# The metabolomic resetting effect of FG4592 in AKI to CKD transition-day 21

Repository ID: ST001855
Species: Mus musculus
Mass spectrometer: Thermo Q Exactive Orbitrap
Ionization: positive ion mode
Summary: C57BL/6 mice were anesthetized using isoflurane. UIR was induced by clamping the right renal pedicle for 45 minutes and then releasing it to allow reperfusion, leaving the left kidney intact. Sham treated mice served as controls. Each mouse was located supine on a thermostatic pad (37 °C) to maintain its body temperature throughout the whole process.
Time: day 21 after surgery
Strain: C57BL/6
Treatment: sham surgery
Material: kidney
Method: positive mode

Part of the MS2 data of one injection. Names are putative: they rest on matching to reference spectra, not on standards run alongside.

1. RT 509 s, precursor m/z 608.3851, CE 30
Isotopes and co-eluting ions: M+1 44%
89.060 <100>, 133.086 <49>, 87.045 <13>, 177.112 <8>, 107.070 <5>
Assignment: Tentative: HO-PEG13-OH (C26H54O14, [M+NH4]+), OCCOCCOCCOCCOCCOCCOCCOCCOCCOCCOCCOCCOCCO, or a close isomer.

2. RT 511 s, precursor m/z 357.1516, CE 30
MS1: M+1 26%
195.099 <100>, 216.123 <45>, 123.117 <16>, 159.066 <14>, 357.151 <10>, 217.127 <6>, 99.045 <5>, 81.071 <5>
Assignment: C15H26NaO8+; most likely C15H26O8 as [M+Na]+. No structure assigned. Estimated probability 0.98.

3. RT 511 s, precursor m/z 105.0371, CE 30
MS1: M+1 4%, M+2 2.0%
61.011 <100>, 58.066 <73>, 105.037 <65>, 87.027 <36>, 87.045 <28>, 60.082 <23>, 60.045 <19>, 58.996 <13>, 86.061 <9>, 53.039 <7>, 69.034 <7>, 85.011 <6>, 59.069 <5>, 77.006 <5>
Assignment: C4H9OS+; most likely C4H8OS as [M+H]+. No structure assigned. Estimated probability 0.91.
Ranked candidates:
- Thiodiglycol, OCCSCCO as [M+H-H2O]+: 9%
- 1,4-Oxathiane, C1CSCCO1 as [M+H]+: 6%
- tetrahydrothiophene 1-oxide, O=S1CCCC1 as [M+H]+: 4%
- other: 81%

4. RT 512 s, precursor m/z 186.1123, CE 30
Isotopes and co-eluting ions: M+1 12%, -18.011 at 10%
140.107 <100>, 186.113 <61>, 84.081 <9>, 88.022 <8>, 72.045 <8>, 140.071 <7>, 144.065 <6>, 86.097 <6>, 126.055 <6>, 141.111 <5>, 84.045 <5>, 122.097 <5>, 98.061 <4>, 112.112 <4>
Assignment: The ion is C9H16NO3+. Estimated probability 0.99.

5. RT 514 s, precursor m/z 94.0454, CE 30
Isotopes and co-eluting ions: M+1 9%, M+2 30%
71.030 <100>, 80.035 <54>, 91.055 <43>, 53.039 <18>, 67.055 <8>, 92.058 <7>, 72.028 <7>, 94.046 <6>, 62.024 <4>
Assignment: No confident match or formula.

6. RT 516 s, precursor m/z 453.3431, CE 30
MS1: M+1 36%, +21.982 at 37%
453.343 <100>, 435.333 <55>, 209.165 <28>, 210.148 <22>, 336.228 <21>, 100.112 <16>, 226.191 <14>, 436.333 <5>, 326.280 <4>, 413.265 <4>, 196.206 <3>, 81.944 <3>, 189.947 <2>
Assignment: The ion is C24H45N4O4+. Estimated probability 1.00.

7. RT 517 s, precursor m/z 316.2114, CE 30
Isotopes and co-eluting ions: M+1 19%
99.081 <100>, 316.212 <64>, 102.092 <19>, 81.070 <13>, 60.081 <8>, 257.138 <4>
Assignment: The ion is C16H30NO5+. Estimated probability 0.99.

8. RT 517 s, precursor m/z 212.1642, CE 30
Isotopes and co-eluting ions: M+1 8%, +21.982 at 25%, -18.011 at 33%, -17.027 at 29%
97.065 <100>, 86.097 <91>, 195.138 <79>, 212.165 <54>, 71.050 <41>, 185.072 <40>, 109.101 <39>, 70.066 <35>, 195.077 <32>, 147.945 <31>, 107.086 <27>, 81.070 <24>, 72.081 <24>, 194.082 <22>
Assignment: The ion is C12H22NO2+. Estimated probability 0.96.

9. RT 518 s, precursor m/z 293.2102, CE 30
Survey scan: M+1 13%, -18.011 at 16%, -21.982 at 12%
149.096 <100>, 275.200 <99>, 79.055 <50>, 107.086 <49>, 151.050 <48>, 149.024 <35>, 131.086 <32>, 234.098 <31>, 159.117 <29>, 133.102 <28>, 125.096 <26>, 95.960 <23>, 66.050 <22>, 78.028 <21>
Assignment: Best ion formula, uncertain: C18H29O3+. Estimated probability 0.79.

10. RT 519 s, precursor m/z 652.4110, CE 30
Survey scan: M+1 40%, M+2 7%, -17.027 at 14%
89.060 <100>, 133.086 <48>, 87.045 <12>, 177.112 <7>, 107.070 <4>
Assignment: C28H58O15, [M+NH4]+: HO-PEG14-OH or an isomer (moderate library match). OCCOCCOCCOCCOCCOCCOCCOCCOCCOCCOCCOCCOCCOCCO

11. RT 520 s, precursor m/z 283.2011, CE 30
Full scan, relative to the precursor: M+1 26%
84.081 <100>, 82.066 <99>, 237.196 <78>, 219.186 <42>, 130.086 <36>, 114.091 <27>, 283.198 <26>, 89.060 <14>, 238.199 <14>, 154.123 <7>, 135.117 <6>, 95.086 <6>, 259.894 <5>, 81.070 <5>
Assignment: The ion is C15H27N2O3+. Estimated probability 0.96.

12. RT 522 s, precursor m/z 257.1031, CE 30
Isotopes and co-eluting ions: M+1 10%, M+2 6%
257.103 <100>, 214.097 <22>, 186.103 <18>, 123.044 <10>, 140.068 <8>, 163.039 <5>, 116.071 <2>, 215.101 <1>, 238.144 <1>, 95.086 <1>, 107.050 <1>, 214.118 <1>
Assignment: C13H13N4O2+; most likely C13H12N4O2 as [M+H]+. No structure assigned. Estimated probability 0.98.
Ranked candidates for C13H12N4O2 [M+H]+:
- Lumiflavin, Cc1cc2nc3c(O)nc(=O)nc-3n(C)c2cc1C: 44%
- other: 56%

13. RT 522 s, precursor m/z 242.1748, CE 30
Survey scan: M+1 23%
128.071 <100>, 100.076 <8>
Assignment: The ion is C13H24NO3+. Estimated probability 0.94.

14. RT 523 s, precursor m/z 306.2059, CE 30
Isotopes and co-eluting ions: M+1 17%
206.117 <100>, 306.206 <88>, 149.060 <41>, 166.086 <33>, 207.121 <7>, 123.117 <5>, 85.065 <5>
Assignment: C18H28NO3+; most likely C18H27NO3 as [M+H]+. No structure assigned. Estimated probability 0.99.
Ranked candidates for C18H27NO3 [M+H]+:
- CC1(C)CC(O)CC(C)(C)N1CCOC(=O)c1ccccc1 (in silico): 20%
- other: 80%

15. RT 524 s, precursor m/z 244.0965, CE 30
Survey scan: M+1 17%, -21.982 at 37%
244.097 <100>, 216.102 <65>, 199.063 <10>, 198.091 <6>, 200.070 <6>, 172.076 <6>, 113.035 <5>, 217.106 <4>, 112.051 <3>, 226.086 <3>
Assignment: C14H14NO3+; most likely C14H13NO3 as [M+H]+. No structure assigned. Estimated probability 0.97.
Ranked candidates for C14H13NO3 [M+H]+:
- 9-(2-hydroxyethyl)carbazole-3,6-diol, OCCn1c2ccc(O)cc2c2cc(O)ccc21: 21%
- 9-(2-hydroxyethyl)carbazole-2,7-diol, OCCn1c2cc(O)ccc2c2ccc(O)cc21: 14%
- 9-(2-hydroxyethyl)carbazole-2,3-diol, OCCn1c2ccccc2c2cc(O)c(O)cc21: 11%
- 9-(2-hydroxyethyl)carbazole-3,4-diol, OCCn1c2ccccc2c2c(O)c(O)ccc21: 5%
- 9-(2-hydroxyethyl)carbazole-4,5-diol, OCCn1c2cccc(O)c2c2c(O)cccc21: 3%
- other: 46%

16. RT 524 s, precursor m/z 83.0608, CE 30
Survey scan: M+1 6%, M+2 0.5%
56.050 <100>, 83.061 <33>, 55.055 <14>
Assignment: Unassigned.

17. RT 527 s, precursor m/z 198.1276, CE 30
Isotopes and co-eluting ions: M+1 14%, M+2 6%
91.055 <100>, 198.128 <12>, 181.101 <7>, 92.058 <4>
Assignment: The ion is C14H16N+. Estimated probability 1.00.

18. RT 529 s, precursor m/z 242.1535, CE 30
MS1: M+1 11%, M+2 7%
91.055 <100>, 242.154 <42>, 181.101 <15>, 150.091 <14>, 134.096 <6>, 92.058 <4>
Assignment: The ion is C16H20NO+. Class: Benzene and substituted derivatives. Estimated probability 1.00.

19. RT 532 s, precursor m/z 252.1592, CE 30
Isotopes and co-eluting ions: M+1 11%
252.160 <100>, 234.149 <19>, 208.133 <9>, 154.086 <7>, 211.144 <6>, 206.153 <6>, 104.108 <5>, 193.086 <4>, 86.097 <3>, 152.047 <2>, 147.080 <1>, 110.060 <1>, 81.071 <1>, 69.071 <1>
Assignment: The ion is C14H22NO3+. Estimated probability 0.98.

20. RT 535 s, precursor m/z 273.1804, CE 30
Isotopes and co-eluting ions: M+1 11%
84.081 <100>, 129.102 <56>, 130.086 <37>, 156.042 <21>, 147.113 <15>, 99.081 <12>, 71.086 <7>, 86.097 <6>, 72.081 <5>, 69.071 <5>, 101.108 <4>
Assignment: C13H25N2O4+; most likely C13H24N2O4 as [M+H]+. No structure assigned. Estimated probability 0.93.
Ranked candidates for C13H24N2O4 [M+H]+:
- CCCCCC(=O)C(=O)NC(CCCCN)C(=O)O (in silico): 15%
- other: 85%

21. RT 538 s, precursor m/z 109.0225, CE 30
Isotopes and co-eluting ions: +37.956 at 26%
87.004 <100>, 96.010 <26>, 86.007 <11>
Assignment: Unassigned.

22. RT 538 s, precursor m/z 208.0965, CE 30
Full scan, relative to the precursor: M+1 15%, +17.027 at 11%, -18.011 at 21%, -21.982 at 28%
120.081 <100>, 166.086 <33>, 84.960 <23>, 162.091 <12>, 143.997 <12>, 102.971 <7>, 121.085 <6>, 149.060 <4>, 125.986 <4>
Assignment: [M+H]+ of C11H13NO3: N-acetylphenylalanine, CC(=O)NC(Cc1ccccc1)C(=O)O. Class: Carboxylic acids and derivatives. Estimated probability 0.93.
Ranked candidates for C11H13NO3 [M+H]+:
- N-acetylphenylalanine, CC(=O)NC(Cc1ccccc1)C(=O)O: 93%
- other: 7%

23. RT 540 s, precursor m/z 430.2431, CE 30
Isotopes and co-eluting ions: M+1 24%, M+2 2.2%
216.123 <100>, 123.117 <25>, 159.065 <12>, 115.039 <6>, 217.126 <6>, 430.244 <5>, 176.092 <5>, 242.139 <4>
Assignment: The ion is C21H36NO8+. Estimated probability 0.99.

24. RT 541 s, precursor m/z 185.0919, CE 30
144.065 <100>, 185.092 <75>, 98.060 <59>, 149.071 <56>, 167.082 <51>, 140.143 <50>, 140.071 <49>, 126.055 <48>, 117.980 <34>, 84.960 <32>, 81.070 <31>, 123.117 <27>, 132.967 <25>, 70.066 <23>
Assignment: The ion is C8H13N2O3+. Estimated probability 0.98.

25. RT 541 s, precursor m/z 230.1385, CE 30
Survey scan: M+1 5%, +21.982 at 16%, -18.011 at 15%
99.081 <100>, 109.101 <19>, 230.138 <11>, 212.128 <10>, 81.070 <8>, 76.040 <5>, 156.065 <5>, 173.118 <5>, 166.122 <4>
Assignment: The ion is C11H20NO4+. Estimated probability 1.00.

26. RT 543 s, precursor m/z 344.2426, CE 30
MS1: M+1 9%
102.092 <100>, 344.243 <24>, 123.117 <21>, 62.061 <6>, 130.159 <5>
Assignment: C18H34NO5+; most likely C18H33NO5 as [M+H]+. No structure assigned. Estimated probability 0.97.
Ranked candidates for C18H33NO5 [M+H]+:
- CCCOC(=O)CCC(=O)OC1CC(C)(C)N(CCO)C(C)(C)C1 (in silico): 7%
- CC(C)OC(=O)CCC(=O)OC1CC(C)(C)N(CCO)C(C)(C)C1 (in silico): 4%
- other: 89%

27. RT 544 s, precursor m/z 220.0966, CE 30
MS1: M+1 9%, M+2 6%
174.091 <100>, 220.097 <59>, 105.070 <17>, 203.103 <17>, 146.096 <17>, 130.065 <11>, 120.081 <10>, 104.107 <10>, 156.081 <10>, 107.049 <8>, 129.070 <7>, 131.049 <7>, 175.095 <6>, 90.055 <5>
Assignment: Best ion formula, uncertain: C12H14NO3+. Estimated probability 0.59.

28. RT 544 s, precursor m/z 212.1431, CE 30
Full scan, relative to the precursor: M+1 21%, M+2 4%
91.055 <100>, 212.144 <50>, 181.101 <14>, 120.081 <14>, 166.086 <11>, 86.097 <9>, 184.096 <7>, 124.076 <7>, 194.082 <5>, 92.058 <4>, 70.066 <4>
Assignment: C15H18N+; most likely C15H17N as [M+H]+. No structure assigned. Estimated probability 0.95.
Ranked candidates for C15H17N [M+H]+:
- dibemethine, CN(Cc1ccccc1)Cc1ccccc1: 44%
- other: 56%

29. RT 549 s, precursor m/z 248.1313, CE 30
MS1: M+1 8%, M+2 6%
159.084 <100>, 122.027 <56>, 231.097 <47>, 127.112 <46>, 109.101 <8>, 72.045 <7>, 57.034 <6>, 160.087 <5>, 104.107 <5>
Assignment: C11H22NO3S+; most likely C11H21NO3S as [M+H]+. No structure assigned. Estimated probability 0.95.
Ranked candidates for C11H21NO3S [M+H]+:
- CCCCCC(=O)CCSCC(N)C(=O)O (in silico): 10%
- other: 90%

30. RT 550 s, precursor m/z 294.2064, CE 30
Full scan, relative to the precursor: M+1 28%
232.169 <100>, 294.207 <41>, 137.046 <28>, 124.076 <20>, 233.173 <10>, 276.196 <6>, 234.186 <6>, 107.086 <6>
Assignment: The ion is C17H28NO3+. Estimated probability 0.99.

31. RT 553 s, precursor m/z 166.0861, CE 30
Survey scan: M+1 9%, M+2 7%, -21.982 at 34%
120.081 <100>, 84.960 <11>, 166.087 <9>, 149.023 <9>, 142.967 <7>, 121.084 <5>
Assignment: The ion is C9H12NO2+. Estimated probability 1.00.

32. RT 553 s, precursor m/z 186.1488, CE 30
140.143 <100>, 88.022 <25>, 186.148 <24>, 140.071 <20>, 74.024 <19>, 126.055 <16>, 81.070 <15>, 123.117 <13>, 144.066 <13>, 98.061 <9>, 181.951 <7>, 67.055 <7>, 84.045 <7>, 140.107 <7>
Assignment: C10H20NO2+; most likely C10H19NO2 as [M+H]+. No structure assigned. Estimated probability 0.96.
Ranked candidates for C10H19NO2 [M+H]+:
- 5-pentylpyrrolidine-2-carboxylic acid, CCCCCC1CCC(C(=O)O)N1: 13%
- 2-aminodec-4-enoic acid, CCCCCC=CCC(N)C(=O)O: 11%
- other: 76%

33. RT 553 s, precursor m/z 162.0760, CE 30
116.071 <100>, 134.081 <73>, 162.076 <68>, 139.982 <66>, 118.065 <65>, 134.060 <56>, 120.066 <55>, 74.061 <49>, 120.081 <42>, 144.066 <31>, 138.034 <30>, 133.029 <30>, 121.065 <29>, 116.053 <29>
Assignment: C6H12NO4+; most likely C6H11NO4 as [M+H]+. No structure assigned. Class: Carboxylic acids and derivatives. Estimated probability 0.94.
